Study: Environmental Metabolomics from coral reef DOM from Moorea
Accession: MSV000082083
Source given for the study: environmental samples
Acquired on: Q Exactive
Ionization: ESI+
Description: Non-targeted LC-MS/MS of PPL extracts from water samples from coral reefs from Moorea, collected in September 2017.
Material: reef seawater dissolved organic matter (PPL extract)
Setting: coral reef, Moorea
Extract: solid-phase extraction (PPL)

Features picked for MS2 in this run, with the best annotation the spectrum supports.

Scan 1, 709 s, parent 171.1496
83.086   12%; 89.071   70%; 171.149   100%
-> Ion C9H19N2O+, likely [M+H]+ of C9H18N2O; structure open.
Assigned peaks: 83.086 C6H11+ (loss of C3H8N2O); 89.071 C3H9N2O+ (loss of C6H10); 171.149 precursor

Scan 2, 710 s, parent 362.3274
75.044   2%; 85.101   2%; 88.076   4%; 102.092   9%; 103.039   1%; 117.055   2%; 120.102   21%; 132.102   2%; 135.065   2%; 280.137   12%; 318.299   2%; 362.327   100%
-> Ion C20H44NO4+, likely [M]+ of C20H44NO4; structure open.
Structure candidates for C20H44NO4 [M]+, most likely first: CCCCCCCCCCCCOCC(O)C[N+](C)(CCO)CCO (0.42); other (0.58)
Assigned peaks: 75.044 C3H7O2+; 85.101 C6H13+; 88.076 C4H10NO+; 102.092 C5H12NO+; 103.039 C4H7O3+; 117.055 C5H9O3+; 120.102 C5H14NO2+; 132.102 C6H14NO2+; 135.065 C5H11O4+; 362.327 precursor

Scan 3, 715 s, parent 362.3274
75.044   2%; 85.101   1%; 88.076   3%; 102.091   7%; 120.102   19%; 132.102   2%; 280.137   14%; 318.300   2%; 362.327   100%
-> Ion C20H44NO4+, likely [M]+ of C20H44NO4; structure open.
Structure candidates for C20H44NO4 [M]+, most likely first: CCCCCCCCCCCCOCC(O)C[N+](C)(CCO)CCO (0.42); other (0.58)
Assigned peaks: 75.044 C3H7O2+; 85.101 C6H13+; 88.076 C4H10NO+; 102.091 C5H12NO+; 120.102 C5H14NO2+; 132.102 C6H14NO2+; 318.300 C18H40NO3+ (loss of C2H4O); 362.327 precursor

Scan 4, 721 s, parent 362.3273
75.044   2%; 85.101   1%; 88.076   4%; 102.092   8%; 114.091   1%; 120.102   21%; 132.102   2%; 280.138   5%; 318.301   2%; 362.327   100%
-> Composition C20H44NO4+; not identified further. Likely class: Organonitrogen compounds.
Assigned peaks: 75.044 C3H7O2+; 85.101 C6H13+; 88.076 C4H10NO+; 102.092 C5H12NO+; 120.102 C5H14NO2+; 132.102 C6H14NO2+; 318.301 C18H40NO3+ (loss of C2H4O); 362.327 precursor

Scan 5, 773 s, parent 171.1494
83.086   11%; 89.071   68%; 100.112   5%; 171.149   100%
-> Ion C9H19N2O+, likely [M+H]+ of C9H18N2O; structure open.
Structure candidates for C9H18N2O [M+H]+, most likely first: 2-amino-N-cyclohexylpropanamide, CC(N)C(=O)NC1CCCCC1 (0.08); 2-(methylamino)-N-(1-methylcyclopentyl)acetamide, CNCC(=O)NC1(C)CCCC1 (0.04); 1-Cyclohexyl-3-ethylurea, CCNC(=O)NC1CCCCC1 (0.04); other (0.84)
Assigned peaks: 83.086 C6H11+ (loss of C3H8N2O); 89.071 C3H9N2O+ (loss of C6H10); 100.112 C6H14N+ (loss of C3H5NO); 171.149 precursor
